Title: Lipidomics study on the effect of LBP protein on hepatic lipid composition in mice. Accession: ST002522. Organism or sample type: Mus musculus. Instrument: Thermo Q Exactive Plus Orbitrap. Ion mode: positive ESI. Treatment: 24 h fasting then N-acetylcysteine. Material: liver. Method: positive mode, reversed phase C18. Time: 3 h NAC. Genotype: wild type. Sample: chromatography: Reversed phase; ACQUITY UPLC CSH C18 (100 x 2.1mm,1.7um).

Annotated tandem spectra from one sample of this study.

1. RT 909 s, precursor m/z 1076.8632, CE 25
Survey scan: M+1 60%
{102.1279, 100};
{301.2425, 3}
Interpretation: Not annotated.

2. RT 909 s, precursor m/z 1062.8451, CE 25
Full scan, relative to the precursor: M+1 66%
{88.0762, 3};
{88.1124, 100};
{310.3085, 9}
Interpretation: Not annotated.

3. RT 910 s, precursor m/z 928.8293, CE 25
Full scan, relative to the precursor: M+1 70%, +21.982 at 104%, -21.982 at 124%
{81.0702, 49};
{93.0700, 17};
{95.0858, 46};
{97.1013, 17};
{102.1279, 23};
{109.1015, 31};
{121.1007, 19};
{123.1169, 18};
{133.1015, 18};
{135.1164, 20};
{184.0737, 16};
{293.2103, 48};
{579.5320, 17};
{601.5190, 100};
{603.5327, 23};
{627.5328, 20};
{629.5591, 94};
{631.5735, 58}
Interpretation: Ion formula C59H110NO6+; adduct and structure open. Class: Glycerolipids.
Fragment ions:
  81.0702: C6H9+
  93.0700: C7H9+
  95.0858: C7H11+
  97.1013: C7H13+
  109.1015: C8H13+
  121.1007: C9H13+
  123.1169: C9H15+
  133.1015: C10H13+
  135.1164: C10H15+
  184.0737: C9H12O4+•
  293.2103: C18H29O3+
  601.5190: C39H69O4+

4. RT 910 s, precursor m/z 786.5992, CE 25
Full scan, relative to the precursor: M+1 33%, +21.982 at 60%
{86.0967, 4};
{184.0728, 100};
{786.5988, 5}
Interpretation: Ion formula C44H85NO8P+; adduct and structure open.
Fragment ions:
  184.0728: C5H15NO4P+
  786.5988: C44H85NO8P+ (precursor)

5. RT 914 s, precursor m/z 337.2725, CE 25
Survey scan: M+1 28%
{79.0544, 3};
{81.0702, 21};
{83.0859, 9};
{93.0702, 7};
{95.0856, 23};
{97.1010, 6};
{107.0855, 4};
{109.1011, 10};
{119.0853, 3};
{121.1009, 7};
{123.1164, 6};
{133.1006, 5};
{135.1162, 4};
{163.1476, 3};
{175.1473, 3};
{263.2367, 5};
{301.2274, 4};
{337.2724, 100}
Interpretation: Ion formula C21H37O3+; adduct and structure open. May be an in-source fragment.
Fragment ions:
  79.0544: C6H7+
  81.0702: C6H9+
  83.0859: C6H11+
  93.0702: C7H9+
  95.0856: C7H11+
  97.1010: C7H13+
  107.0855: C8H11+
  109.1011: C8H13+
  119.0853: C9H11+
  121.1009: C9H13+
  123.1164: C9H15+
  133.1006: C10H13+
  135.1162: C10H15+
  163.1476: C12H19+ loss of C9H18O3
  263.2367: C18H31O+ loss of C3H6O2
  337.2724: C21H37O3+ (precursor)

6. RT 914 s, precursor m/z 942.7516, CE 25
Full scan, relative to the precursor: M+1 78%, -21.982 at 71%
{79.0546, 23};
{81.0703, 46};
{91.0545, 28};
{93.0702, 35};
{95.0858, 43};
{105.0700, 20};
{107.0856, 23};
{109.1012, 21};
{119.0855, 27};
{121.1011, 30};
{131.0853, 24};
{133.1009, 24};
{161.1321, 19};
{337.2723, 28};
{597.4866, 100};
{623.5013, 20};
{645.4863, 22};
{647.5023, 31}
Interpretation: [M+NH4]+ of TG 58:11, C61H96O6 (rule-based lipid annotation).
Fragment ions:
  79.0546: C6H7+
  81.0703: C6H9+
  91.0545: C7H7+
  93.0702: C7H9+
  95.0858: C7H11+
  105.0700: C8H9+
  107.0856: C8H11+
  109.1012: C8H13+
  119.0855: C9H11+
  121.1011: C9H13+
  131.0853: C10H11+
  133.1009: C10H13+
  161.1321: C12H17+
  597.4866: C39H65O4+
  645.4863: C43H65O4+
  647.5023: C43H67O4+

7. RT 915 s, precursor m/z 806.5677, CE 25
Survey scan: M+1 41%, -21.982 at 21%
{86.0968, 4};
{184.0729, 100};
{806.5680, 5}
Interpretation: [M+H]+ of PC 38:6, C46H80NO8P.
Fragment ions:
  86.0968: C5H12N+
  184.0729: C5H15NO4P+
  806.5680: C46H81NO8P+ (precursor)

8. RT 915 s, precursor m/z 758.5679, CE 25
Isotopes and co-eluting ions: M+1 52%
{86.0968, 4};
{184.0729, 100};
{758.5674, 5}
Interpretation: [M+H]+ of PC 34:2, C42H80NO8P.
Fragment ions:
  184.0729: C5H15NO4P+
  758.5674: C42H81NO8P+ (precursor)

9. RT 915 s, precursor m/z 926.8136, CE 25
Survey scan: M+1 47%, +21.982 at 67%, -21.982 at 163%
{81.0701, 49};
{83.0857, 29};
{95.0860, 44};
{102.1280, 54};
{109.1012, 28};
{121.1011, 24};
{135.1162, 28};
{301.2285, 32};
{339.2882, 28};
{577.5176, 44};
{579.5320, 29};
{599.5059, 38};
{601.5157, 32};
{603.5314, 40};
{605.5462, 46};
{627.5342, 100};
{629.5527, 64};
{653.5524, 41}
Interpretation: Ion formula C57H109NNaO6+; adduct and structure open. Another ion of the same compound would help confirm this.
Fragment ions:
  81.0701: C6H9+
  83.0857: C6H11+
  95.0860: C7H11+
  102.1280: C6H16N+
  109.1012: C8H13+
  121.1011: C9H13+
  135.1162: C10H15+
  339.2882: C19H40NaO3+
  579.5320: C35H72NaO4+
  601.5157: C37H70NaO4+
  603.5314: C37H72NaO4+
  627.5342: C39H72NaO4+
  629.5527: C41H73O4+

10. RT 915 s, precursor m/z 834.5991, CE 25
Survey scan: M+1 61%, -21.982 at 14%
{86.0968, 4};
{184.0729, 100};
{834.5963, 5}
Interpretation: PC 40:6, C48H84NO8P, [M+H]+; phosphatidylcholine by its class-specific fragments.
Fragment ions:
  86.0968: C5H12N+
  184.0729: C5H15NO4P+
  834.5963: C48H85NO8P+ (precursor)

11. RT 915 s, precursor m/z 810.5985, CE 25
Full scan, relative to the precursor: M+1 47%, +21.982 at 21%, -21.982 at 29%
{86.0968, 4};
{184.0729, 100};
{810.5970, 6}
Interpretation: Level 3: PC 38:4 | C46H84NO8P | [M+H]+. Sum composition; the individual chains are not resolved.
Fragment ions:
  184.0729: C5H15NO4P+
  810.5970: C46H85NO8P+ (precursor)

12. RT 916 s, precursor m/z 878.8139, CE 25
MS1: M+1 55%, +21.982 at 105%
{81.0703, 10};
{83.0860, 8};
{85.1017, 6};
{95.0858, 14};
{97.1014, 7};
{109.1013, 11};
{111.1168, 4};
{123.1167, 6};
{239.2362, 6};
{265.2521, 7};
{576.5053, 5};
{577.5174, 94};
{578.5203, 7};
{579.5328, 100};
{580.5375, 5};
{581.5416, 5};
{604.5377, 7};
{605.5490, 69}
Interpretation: triacylglycerol; TG 52:1; C55H104O6; [M+NH4]+.
Fragment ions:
  81.0703: C6H9+
  83.0860: C6H11+
  85.1017: C6H13+
  95.0858: C7H11+
  97.1014: C7H13+
  109.1013: C8H13+
  123.1167: C9H15+
  265.2521: C18H33O+
  605.5490: C39H73O4+

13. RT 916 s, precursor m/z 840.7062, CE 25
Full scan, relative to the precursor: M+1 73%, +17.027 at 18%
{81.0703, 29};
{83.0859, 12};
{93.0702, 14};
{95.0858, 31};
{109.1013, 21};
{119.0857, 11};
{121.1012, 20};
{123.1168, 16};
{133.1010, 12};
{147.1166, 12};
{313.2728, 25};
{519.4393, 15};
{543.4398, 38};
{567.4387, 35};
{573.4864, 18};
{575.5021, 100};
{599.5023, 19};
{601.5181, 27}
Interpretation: Lipid: TG 50:6 (C53H90O6, [M+NH4]+).
Fragment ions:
  81.0703: C6H9+
  83.0859: C6H11+
  93.0702: C7H9+
  95.0858: C7H11+
  109.1013: C8H13+
  119.0857: C9H11+
  121.1012: C9H13+
  123.1168: C9H15+
  133.1010: C10H13+
  147.1166: C11H15+
  519.4393: C33H59O4+
  543.4398: C35H59O4+
  573.4864: C37H65O4+
  575.5021: C37H67O4+
  599.5023: C39H67O4+
  601.5181: C39H69O4+

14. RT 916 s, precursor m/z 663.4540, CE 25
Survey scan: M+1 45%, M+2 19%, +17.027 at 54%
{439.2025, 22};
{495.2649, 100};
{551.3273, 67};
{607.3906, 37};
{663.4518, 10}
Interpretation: [M+H]+ of Tris(2,4-di-tert-butylphenyl)phosphate (C42H63O4P); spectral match. CC(C)(C)c1ccc(OP(=O)(Oc2ccc(C(C)(C)C)cc2C(C)(C)C)Oc2ccc(C(C)(C)C)cc2C(C)(C)C)c(C(C)(C)C)c1.
Fragment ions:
  439.2025: C26H32O4P+
  495.2649: C30H40O4P+ loss of C12H24
  551.3273: C34H48O4P+ loss of C8H16
  607.3906: C38H56O4P+ loss of C4H8
  663.4518: C42H64O4P+ (precursor)

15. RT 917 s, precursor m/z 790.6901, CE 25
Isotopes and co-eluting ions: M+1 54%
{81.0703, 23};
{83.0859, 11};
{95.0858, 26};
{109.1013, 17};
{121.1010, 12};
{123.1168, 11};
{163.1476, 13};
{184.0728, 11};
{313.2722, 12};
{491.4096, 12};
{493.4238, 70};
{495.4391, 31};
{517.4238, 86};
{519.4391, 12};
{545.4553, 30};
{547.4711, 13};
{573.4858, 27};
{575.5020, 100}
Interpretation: [M+NH4]+ of TG 46:3, C49H88O6 (rule-based lipid annotation).
Fragment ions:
  81.0703: C6H9+
  83.0859: C6H11+
  95.0858: C7H11+
  109.1013: C8H13+
  121.1010: C9H13+
  123.1168: C9H15+
  163.1476: C12H19+
  491.4096: C31H55O4+
  493.4238: C31H57O4+
  517.4238: C33H57O4+
  545.4553: C35H61O4+
  547.4711: C35H63O4+
  575.5020: C37H67O4+

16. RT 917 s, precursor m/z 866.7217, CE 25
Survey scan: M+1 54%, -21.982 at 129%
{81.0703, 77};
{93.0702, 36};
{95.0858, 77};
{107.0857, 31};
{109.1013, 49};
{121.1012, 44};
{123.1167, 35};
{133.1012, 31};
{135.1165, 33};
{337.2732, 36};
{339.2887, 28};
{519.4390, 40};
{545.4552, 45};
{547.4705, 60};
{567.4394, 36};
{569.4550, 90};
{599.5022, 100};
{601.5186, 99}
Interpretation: Ion C55H96NO6+, likely [M+NH4]+ of C55H92O6; structure open.
Fragment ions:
  81.0703: C6H9+
  93.0702: C7H9+
  95.0858: C7H11+
  107.0857: C8H11+
  109.1013: C8H13+
  121.1012: C9H13+
  123.1167: C9H15+
  133.1012: C10H13+
  135.1165: C10H15+
  337.2732: C21H37O3+
  339.2887: C21H39O3+
  545.4552: C35H61O4+
  567.4394: C37H59O4+
  569.4550: C37H61O4+
  599.5022: C39H67O4+
  601.5186: C39H69O4+

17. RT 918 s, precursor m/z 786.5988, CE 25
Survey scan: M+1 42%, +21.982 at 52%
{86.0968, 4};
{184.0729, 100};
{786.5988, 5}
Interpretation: Ion formula C44H85NO8P+; adduct and structure open.
Fragment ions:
  184.0729: C5H15NO4P+
  786.5988: C44H85NO8P+ (precursor)

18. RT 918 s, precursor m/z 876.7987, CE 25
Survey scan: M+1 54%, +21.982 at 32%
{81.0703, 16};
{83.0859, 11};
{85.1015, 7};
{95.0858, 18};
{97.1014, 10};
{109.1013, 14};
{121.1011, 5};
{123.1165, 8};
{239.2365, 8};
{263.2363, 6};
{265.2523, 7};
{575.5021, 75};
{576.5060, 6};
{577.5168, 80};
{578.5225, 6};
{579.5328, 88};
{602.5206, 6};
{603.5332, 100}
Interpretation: Level 3: TG 52:2 | C55H102O6 | [M+NH4]+. Only the total of carbons and double bonds is known.
Fragment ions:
  81.0703: C6H9+
  83.0859: C6H11+
  85.1015: C6H13+
  95.0858: C7H11+
  97.1014: C7H13+
  109.1013: C8H13+
  121.1011: C9H13+
  123.1165: C9H15+
  239.2365: C16H31O+
  263.2363: C18H31O+
  265.2523: C18H33O+
  575.5021: C37H67O4+
  603.5332: C39H71O4+

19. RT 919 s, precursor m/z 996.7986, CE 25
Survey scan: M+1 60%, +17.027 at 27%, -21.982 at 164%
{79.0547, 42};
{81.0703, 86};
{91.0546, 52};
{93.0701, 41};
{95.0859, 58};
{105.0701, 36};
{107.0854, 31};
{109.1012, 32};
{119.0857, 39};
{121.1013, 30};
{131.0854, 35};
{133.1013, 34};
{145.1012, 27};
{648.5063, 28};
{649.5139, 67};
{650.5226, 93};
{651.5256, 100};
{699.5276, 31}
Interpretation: Ion formula C65H106NO6+; adduct and structure open.
Fragment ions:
  79.0547: C6H7+
  81.0703: C6H9+
  91.0546: C7H7+
  93.0701: C7H9+
  95.0859: C7H11+
  105.0701: C8H9+
  107.0854: C8H11+
  109.1012: C8H13+
  119.0857: C9H11+
  121.1013: C9H13+
  131.0854: C10H11+
  133.1013: C10H13+
  145.1012: C11H13+
  651.5256: C42H69NO4+•

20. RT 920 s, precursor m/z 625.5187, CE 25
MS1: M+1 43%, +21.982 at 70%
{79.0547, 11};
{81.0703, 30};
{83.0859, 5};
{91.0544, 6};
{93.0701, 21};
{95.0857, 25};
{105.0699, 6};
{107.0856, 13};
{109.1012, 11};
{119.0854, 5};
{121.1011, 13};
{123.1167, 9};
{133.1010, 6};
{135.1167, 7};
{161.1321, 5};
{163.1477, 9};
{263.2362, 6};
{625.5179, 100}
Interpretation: Ion formula C41H69O4+; adduct and structure open. Class: Glycerolipids.
Fragment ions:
  79.0547: C6H7+
  81.0703: C6H9+
  83.0859: C6H11+
  91.0544: C7H7+
  93.0701: C7H9+
  95.0857: C7H11+
  105.0699: C8H9+
  107.0856: C8H11+
  109.1012: C8H13+
  119.0854: C9H11+
  121.1011: C9H13+
  123.1167: C9H15+
  133.1010: C10H13+
  135.1167: C10H15+
  161.1321: C12H17+
  163.1477: C12H19+
  263.2362: C18H31O+
  625.5179: C41H69O4+ (precursor)

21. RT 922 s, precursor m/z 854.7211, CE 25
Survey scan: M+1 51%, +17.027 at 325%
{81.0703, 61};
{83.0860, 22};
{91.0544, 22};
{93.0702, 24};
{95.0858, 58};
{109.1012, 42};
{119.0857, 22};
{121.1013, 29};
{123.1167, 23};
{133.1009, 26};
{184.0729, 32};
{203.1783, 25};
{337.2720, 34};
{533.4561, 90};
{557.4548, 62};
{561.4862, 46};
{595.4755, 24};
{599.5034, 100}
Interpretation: Lipid: TG 51:6 (C54H92O6, [M+NH4]+).
Fragment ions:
  81.0703: C6H9+
  83.0860: C6H11+
  91.0544: C7H7+
  93.0702: C7H9+
  95.0858: C7H11+
  109.1012: C8H13+
  119.0857: C9H11+
  121.1013: C9H13+
  123.1167: C9H15+
  133.1009: C10H13+
  533.4561: C34H61O4+
  561.4862: C36H65O4+
  595.4755: C39H63O4+
  599.5034: C39H67O4+

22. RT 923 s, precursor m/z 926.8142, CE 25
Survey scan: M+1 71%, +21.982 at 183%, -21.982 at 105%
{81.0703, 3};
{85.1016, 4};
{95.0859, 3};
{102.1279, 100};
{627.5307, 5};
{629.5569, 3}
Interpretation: Ion formula C57H109NNaO6+; adduct and structure open. Another ion of the same compound would help confirm this.
Fragment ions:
  85.1016: C6H13+
  102.1279: C6H16N+
  627.5307: C39H72NaO4+

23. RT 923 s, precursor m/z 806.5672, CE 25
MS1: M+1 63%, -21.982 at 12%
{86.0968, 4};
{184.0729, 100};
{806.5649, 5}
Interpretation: [M+H]+ of PC 38:6, C46H80NO8P.
Fragment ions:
  86.0968: C5H12N+
  184.0729: C5H15NO4P+
  806.5649: C46H81NO8P+ (precursor)

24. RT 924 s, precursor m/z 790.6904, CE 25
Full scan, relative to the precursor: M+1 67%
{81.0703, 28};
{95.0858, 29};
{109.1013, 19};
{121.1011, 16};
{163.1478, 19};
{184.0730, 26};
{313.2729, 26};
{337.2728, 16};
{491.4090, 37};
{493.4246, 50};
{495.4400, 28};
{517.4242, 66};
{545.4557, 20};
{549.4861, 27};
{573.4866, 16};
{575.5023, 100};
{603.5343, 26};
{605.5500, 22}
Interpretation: Lipid: TG 46:3 (C49H88O6, [M+NH4]+).
Fragment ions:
  81.0703: C6H9+
  95.0858: C7H11+
  109.1013: C8H13+
  121.1011: C9H13+
  163.1478: C12H19+
  313.2729: C19H37O3+
  337.2728: C21H37O3+
  491.4090: C31H55O4+
  493.4246: C31H57O4+
  495.4400: C31H59O4+
  517.4242: C33H57O4+
  545.4557: C35H61O4+
  573.4866: C37H65O4+
  575.5023: C37H67O4+
  603.5343: C39H71O4+ loss of C10H21NO2
  605.5500: C39H73O4+ loss of C10H19NO2

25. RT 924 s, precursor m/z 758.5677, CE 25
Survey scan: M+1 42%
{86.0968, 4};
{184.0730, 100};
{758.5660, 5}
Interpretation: [M+H]+ of PC 34:2, C42H80NO8P.
Fragment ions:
  184.0730: C5H15NO4P+
  758.5660: C42H81NO8P+ (precursor)

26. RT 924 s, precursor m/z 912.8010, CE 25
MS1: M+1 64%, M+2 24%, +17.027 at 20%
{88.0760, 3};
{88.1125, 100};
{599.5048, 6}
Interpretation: Unknown.

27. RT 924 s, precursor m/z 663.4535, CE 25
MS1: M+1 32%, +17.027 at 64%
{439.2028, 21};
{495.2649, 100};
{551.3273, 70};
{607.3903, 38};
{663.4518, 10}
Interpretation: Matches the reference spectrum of Tris(2,4-di-tert-butylphenyl)phosphate. Formula C42H63O4P, ion [M+H]+, structure CC(C)(C)c1ccc(OP(=O)(Oc2ccc(C(C)(C)C)cc2C(C)(C)C)Oc2ccc(C(C)(C)C)cc2C(C)(C)C)c(C(C)(C)C)c1.
Fragment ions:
  439.2028: C26H32O4P+
  495.2649: C30H40O4P+ loss of C12H24
  551.3273: C34H48O4P+ loss of C8H16
  607.3903: C38H56O4P+ loss of C4H8
  663.4518: C42H64O4P+ (precursor)

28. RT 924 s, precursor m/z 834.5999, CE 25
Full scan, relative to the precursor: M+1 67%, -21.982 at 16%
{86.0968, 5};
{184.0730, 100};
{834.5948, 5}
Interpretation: Ion C48H85NO8P+, likely [M+H]+ of C48H84NO8P; structure open. Class: Glycerophospholipids.
Fragment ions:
  86.0968: C5H12N+
  184.0730: C5H15NO4P+
  834.5948: C48H85NO8P+ (precursor)

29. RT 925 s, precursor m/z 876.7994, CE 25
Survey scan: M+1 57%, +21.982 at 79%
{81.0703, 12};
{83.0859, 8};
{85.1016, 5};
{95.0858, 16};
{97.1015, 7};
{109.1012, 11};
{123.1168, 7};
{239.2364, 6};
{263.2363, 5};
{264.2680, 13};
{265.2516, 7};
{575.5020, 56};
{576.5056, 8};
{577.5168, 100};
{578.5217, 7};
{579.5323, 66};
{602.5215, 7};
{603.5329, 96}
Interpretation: Lipid: TG 52:2 (C55H102O6, [M+NH4]+).
Fragment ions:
  81.0703: C6H9+
  83.0859: C6H11+
  85.1016: C6H13+
  95.0858: C7H11+
  97.1015: C7H13+
  109.1012: C8H13+
  123.1168: C9H15+
  239.2364: C16H31O+
  263.2363: C18H31O+
  264.2680: C18H34N+
  575.5020: C37H67O4+
